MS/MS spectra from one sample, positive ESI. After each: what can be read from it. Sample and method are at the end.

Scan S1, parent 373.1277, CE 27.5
**dominant [over 60%]** 297.075 [C17H13O5+ loss of C3H8O2]
**major [25 to 60%]** 355.117 [C20H19O6+ loss of H2O],373.128 [C20H21O7+ precursor]
**minor [5 to 25%]** 59.050 [C3H7O+],298.079,337.106 [C20H17O5+ loss of 2 H2O]
**trace [up to 5%]** 123.044,137.060,147.044,167.070,179.034,229.049,241.085,267.065,269.080,273.039,279.065 [C17H11O4+ loss of C3H10O3],283.060 [C16H11O5+ loss of C4H10O2],309.077,327.085,356.121
-> C20H21O7+; most likely C20H20O7 as [M+H]+. No structure assigned.
Ranked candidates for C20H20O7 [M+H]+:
CC(C)(O)CC(O)c1c(O)cc(O)c2c(=O)c(-c3ccc(O)cc3)coc12 (in silico), p=13%
none of these, p=87%

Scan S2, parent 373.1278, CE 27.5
**dominant [over 60%]** 313.070 [C17H13O6+ loss of C3H8O],355.117 [C20H19O6+ loss of H2O]
**major [25 to 60%]** 179.034 [C9H7O4+],197.044 [C9H9O5+]
**minor [5 to 25%]** 121.028 [C7H5O2+],149.023 [C8H5O3+],295.060 [C17H11O5+ loss of C3H10O2],373.128 [C20H21O7+ precursor]
**trace [up to 5%]** 81.034,81.071,85.065,95.050,95.086,167.034 [C8H7O4+],167.070,169.050,213.054,265.049,280.036,283.060,314.074,356.120
-> Ion formula probably C20H21O7+.

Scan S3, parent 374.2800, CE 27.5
**dominant [over 60%]** 98.097 [C6H12N+],374.280 [C22H36N3O2+ precursor]
**major [25 to 60%]** 330.290 [C21H36N3+ loss of CO2]
**minor [5 to 25%]** 110.097 [C7H12N+],247.217 [C16H27N2+],328.274 [C21H34N3+ loss of CH2O2]
**trace [up to 5%]** 70.066,84.081,96.081,124.112,233.201 [C15H25N2+],245.202 [C16H25N2+]
-> C22H36N3O2+; most likely C22H35N3O2 as [M+H]+. No structure assigned.

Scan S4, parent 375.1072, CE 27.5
**dominant [over 60%]** 342.073 [C18H14O7+•],357.097 [C19H17O7+ loss of H2O],375.107 [C19H19O8+ precursor]
**major [25 to 60%]** 341.065 [C18H13O7+ loss of CH6O]
**minor [5 to 25%]** 271.060 [C15H11O5+],299.055 [C16H11O6+ loss of C3H8O2],327.049 [C17H11O7+ loss of C2H8O],329.066 [C17H13O7+ loss of C2H6O]
**trace [up to 5%]** 69.034,81.034,127.039,151.040,191.034,211.025,253.049,281.044,297.075,309.039 [C17H9O6+ loss of C2H10O2],313.071,314.041,324.062,325.070,326.042,343.077,358.101
-> C19H19O8+; most likely C19H18O8 as [M+H]+. No structure assigned.

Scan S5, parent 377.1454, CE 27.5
**dominant [over 60%]** 243.088 [C12H11N4O2+ from *n1c2nc(=O)[nH]c(=O)c-2nc2cc(C)c(C)cc21],377.145 [C17H21N4O6+ precursor]
**major [25 to 60%]** 172.087 [C10H10N3+]
**minor [5 to 25%]** 57.034 [C3H5O+],69.034 [C4H5O+],198.066 [C11H8N3O+],216.077 [C11H10N3O2+]
**trace [up to 5%]** 53.039 [C4H5+],61.029 [C2H5O2+],71.013 [C3H3O2+],71.050 [C4H7O+],72.082,73.029 [C3H5O2+],75.045 [C3H7O2+],81.034 [C5H5O+],99.044 [C5H7O2+],190.098 [C10H12N3O+],200.082 [C11H10N3O+],359.135 [C17H19N4O5+ loss of H2O]
-> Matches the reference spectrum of Riboflavin. Formula C17H20N4O6, ion [M+H]+, structure Cc1cc2nc3c(=O)[nH]c(=O)nc-3n(CC(O)C(O)C(O)CO)c2cc1C.

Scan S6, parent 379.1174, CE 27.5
**dominant [over 60%]** 379.118 [C22H19O6+ precursor]
**minor [5 to 25%]** 321.076 [C19H13O5+ loss of C3H6O],325.070 [C18H13O6+ loss of C4H6],335.091 [C20H15O5+ loss of C2H4O],361.108 [C22H17O5+ loss of H2O]
**trace [up to 5%]** 67.055 [C5H7+],72.082,81.070 [C6H9+],91.055 [C7H7+],95.086 [C7H11+],105.034 [C7H5O+],105.070 [C8H9+],121.029 [C7H5O2+],149.060 [C9H9O2+],256.264,257.267,268.073,281.080 [C17H13O4+ loss of C5H6O2],293.083,293.786,294.053 [C17H10O5+•],295.059 [C17H11O5+ loss of C5H8O],296.070,297.076 [C17H13O5+ loss of C5H6O],307.060 [C18H11O5+ loss of C4H8O],307.097 [C19H15O4+ loss of C3H4O2],308.067,309.075 [C18H13O5+ loss of C4H6O],318.088,323.056 [C18H11O6+ loss of C4H8],333.111 [C21H17O4+ loss of CH2O2],336.099 [C20H16O5+•],337.070 [C19H13O6+ loss of C3H6],346.083,351.085 [C20H15O6+ loss of C2H4],364.094 [C21H16O6+•]
-> The ion is C22H19O6+.

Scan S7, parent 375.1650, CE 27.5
**dominant [over 60%]** 213.112 [C11H17O4+]
**major [25 to 60%]** 85.029 [C4H5O2+],127.039 [C6H7O3+]
**minor [5 to 25%]** 69.034 [C4H5O+],72.081,81.034 [C5H5O+],91.055 [C7H7+],93.070 [C7H9+],97.029 [C5H5O2+],105.070 [C8H9+],107.086 [C8H11+],109.029 [C6H5O2+],119.086 [C9H11+],121.101 [C9H13+],124.039,131.086 [C10H11+],147.044 [C9H7O2+],147.080 [C10H11O+],149.096 [C10H13O+],165.091 [C10H13O2+],177.091 [C11H13O2+],195.102 [C11H15O3+],199.079
**trace [up to 5%]** 57.034,70.066,79.055,84.081,86.097,110.024,123.081,135.081,145.049 [C6H9O4+],152.070,167.107 [C10H15O2+],214.109,235.144
-> C17H27O9+; most likely C17H26O9 as [M+H]+. No structure assigned.

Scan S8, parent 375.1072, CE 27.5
**dominant [over 60%]** 339.086 [C19H15O6+ loss of 2 H2O],357.097 [C19H17O7+ loss of H2O],375.107 [C19H19O8+ precursor]
**major [25 to 60%]** 205.049 [C11H9O4+]
**minor [5 to 25%]** 69.034 [C4H5O+],137.023 [C7H5O3+],223.059 [C11H11O5+],269.080 [C16H13O4+],321.076 [C19H13O5+ loss of 3 H2O],340.090
**trace [up to 5%]** 68.998,79.055,81.034,81.070,91.055,95.013 [C5H3O2+],107.050 [C7H7O+],109.029,119.049,123.044,127.039,135.044,137.060,147.044,163.038,173.060,206.053,283.096,358.099
-> C19H19O8+; most likely C19H18O8 as [M+H]+. No structure assigned.

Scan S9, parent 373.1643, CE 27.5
**dominant [over 60%]** 167.070 [C9H11O3+]
**minor [5 to 25%]** 103.055 [C8H7+],131.049 [C9H7O+],163.075 [C10H11O2+]
**trace [up to 5%]** 123.044 [C7H7O2+],168.073,193.086,211.097
-> The ion is C21H25O6+.

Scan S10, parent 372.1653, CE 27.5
**dominant [over 60%]** 164.107 [C10H14NO+],210.112 [C11H16NO3+]
**minor [5 to 25%]** 69.034 [C4H5O+],85.029 [C4H5O2+],91.059,97.029 [C5H5O2+],138.055 [C7H8NO2+],372.165 [C17H26NO8+ precursor]
**trace [up to 5%]** 61.029,72.081,81.034,103.055,105.070 [C8H9+],109.029,119.073,120.081 [C8H10N+],127.039 [C6H7O3+],129.070,145.050,146.096 [C10H12N+],211.115,286.010,356.071
-> C17H26NO8+; most likely C17H25NO8 as [M+H]+. No structure assigned. Likely class: Carboxylic acids and derivatives.
Ranked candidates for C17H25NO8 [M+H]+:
O=C(O)C(Cc1ccccc1)NCCOC1OC(CO)C(O)C(O)C1O (in silico), p=21%
none of these, p=79%

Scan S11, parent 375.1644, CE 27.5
**dominant [over 60%]** 213.112 [C11H17O4+]
**major [25 to 60%]** 119.086 [C9H11+]
**minor [5 to 25%]** 69.034 [C4H5O+],70.066,72.081,81.034 [C5H5O+],85.029 [C4H5O2+],91.055 [C7H7+],93.070 [C7H9+],97.029 [C5H5O2+],105.070 [C8H9+],107.086 [C8H11+],109.029 [C6H5O2+],121.101 [C9H13+],127.039 [C6H7O3+],131.086 [C10H11+],133.065 [C9H9O+],133.101 [C10H13+],147.044 [C9H7O2+],147.080 [C10H11O+],149.096 [C10H13O+],165.091 [C10H13O2+],167.107 [C10H15O2+],177.091 [C11H13O2+],195.102 [C11H15O3+]
**trace [up to 5%]** 55.055,69.966,84.081,86.097,99.045,107.049 [C7H7O+],119.049,135.081 [C9H11O+],159.081,167.070,214.106
-> C17H27O9+; most likely C17H26O9 as [M+H]+. No structure assigned.

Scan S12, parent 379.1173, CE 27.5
**dominant [over 60%]** 379.117 [C22H19O6+ precursor]
**minor [5 to 25%]** 189.018,207.029 [C10H7O5+]
**trace [up to 5%]** 69.071 [C5H9+],91.055 [C7H7+],105.070 [C8H9+],107.049 [C7H7O+],119.086 [C9H11+],123.044 [C7H7O2+],129.070 [C10H9+],135.044 [C8H7O2+],145.028 [C9H5O2+],147.044 [C9H7O2+],147.081 [C10H11O+],161.023 [C9H5O3+],163.039 [C9H7O3+],175.075 [C11H11O2+],191.034 [C10H7O4+],201.019,201.055 [C12H9O3+],243.065 [C14H11O4+],255.065 [C15H11O4+],261.072,267.066 [C16H11O4+],289.085 [C19H13O3+ loss of C3H6O3],295.060 [C17H11O5+ loss of C5H8O],305.043,311.053,318.087,323.055 [C18H11O6+ loss of C4H8],323.126,325.070 [C18H13O6+ loss of C4H6],333.112 [C21H17O4+ loss of CH2O2],346.083 [C21H14O5+•],361.107 [C22H17O5+ loss of H2O],364.093
-> The ion is C22H19O6+.

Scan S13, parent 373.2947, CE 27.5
**dominant [over 60%]** 81.071 [C6H9+],95.086 [C7H11+],319.263 [C21H35O2+ loss of 3 H2O]
**major [25 to 60%]** 69.071 [C5H9+],93.070 [C7H9+],105.070 [C8H9+],107.086 [C8H11+],109.102 [C8H13+],121.101 [C9H13+],123.117 [C9H15+],135.117 [C10H15+],147.117 [C11H15+],151.112 [C10H15O+],337.273 [C21H37O3+ loss of 2 H2O]
**minor [5 to 25%]** 55.055 [C4H7+],67.055 [C5H7+],79.055 [C6H7+],83.086 [C6H11+],85.065 [C5H9O+],91.055 [C7H7+],97.065 [C6H9O+],99.044,109.065,119.086 [C9H11+],123.081,127.075 [C7H11O2+],133.101,137.133 [C10H17+],149.132 [C11H17+],159.117 [C12H15+],165.127 [C11H17O+],167.070,177.127 [C12H17O+],193.122,195.138,301.252
-> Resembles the [M+H]+ spectrum of FA 18:1;O2 (m/z 315.2530); the precursor differs by +C3H6O. (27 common, 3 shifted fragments) Ion C21H41O5+, neutral C21H40O5. Treat the relationship as a lead only.

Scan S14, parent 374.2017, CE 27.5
**dominant [over 60%]** 195.123 [C8H19O5+]
**major [25 to 60%]** 72.081,89.060 [C4H9O2+]
**minor [5 to 25%]** 70.066,81.034 [C5H5O+],85.029 [C4H5O2+],86.097,107.071 [C4H11O3+],133.086 [C6H13O3+],147.044 [C9H7O2+],212.091,235.144
**trace [up to 5%]** 55.055,69.034 [C4H5O+],84.081,89.108,97.029 [C5H5O2+],98.060,98.097,107.050,109.029 [C6H5O2+],110.024,119.049,127.039 [C6H7O3+],145.050,151.097,152.071 [C8H10NO2+],166.087,169.098,177.112,196.127,218.118,242.153,250.150,275.176,277.192
-> The ion is C14H32NO10+. Likely class: Organooxygen compounds.

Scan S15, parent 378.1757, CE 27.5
**dominant [over 60%]** 70.066 [C4H8N+],112.076 [C6H10NO+]
**major [25 to 60%]** 140.071 [C7H10NO2+]
**minor [5 to 25%]** 69.034 [C4H5O+],72.082 [C4H10N+],81.034 [C5H5O+],85.029 [C4H5O2+],91.055 [C7H7+],97.029 [C5H5O2+],109.029 [C6H5O2+],127.039 [C6H7O3+],147.044 [C9H7O2+],158.081 [C7H12NO3+],284.113 [C13H18NO6+ loss of C3H10O3]
**trace [up to 5%]** 55.055,71.050,73.065,84.082,86.097,87.045,88.040,98.061,99.044,101.060 [C5H9O2+],103.039,112.022,116.071 [C5H10NO2+],119.050,148.048,181.087,199.097,216.122,218.119,266.103,302.124,342.155
-> C16H28NO9+; most likely C16H27NO9 as [M+H]+. No structure assigned. Likely class: Carboxylic acids and derivatives.

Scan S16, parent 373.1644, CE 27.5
**dominant [over 60%]** 167.070 [C9H11O3+]
**minor [5 to 25%]** 103.055 [C8H7+],123.044 [C7H7O2+],131.049 [C9H7O+],137.060 [C8H9O2+],163.075 [C10H11O2+]
**trace [up to 5%]** 168.074,193.086,211.096
-> The ion is C21H25O6+.

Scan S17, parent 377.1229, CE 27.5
**dominant [over 60%]** 123.044 [C7H7O2+],359.112 [C19H19O7+ loss of H2O]
**major [25 to 60%]** 219.065 [C12H11O4+],323.091 [C19H15O5+ loss of 3 H2O],341.102 [C19H17O6+ loss of 2 H2O]
**minor [5 to 25%]** 67.055 [C5H7+],69.034 [C4H5O+],81.071 [C6H9+],93.070 [C7H9+],95.050 [C6H7O+],95.086 [C7H11+],97.029 [C5H5O2+],147.044 [C9H7O2+],205.050 [C11H9O4+],223.059 [C11H11O5+],231.065 [C13H11O4+],237.075 [C12H13O5+],377.125 [C19H21O8+ precursor]
**trace [up to 5%]** 69.071,79.055,81.034,85.065,91.055 [C7H7+],105.070,107.050,107.086,109.029,109.101,121.101,135.044,135.117,137.023,227.070,249.075,295.097 [C18H15O4+ loss of CH6O4],360.115
-> C19H21O8+; most likely C19H20O8 as [M+H]+. No structure assigned.

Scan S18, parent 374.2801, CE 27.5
**dominant [over 60%]** 98.097 [C6H12N+]
**major [25 to 60%]** 330.290 [C21H36N3+ loss of CO2],374.280 [C22H36N3O2+ precursor]
**minor [5 to 25%]** 70.066 [C4H8N+],96.081 [C6H10N+],110.097 [C7H12N+],127.039,212.128,233.201 [C15H25N2+],247.217 [C16H27N2+],328.274 [C21H34N3+ loss of CH2O2]
**trace [up to 5%]** 72.081 [C4H10N+],81.034,84.081,85.029,124.112 [C8H14N+],142.086,147.044 [C9H7O2+],168.102,235.217 [C15H27N2+],331.293
-> C22H36N3O2+; most likely C22H35N3O2 as [M+H]+. No structure assigned.

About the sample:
Source given for the study: Ormosia hosiei
MS platform: Q Exactive
Title: Reference metabolome of Ormosia hosiei, several tissues, redundant spectra removed
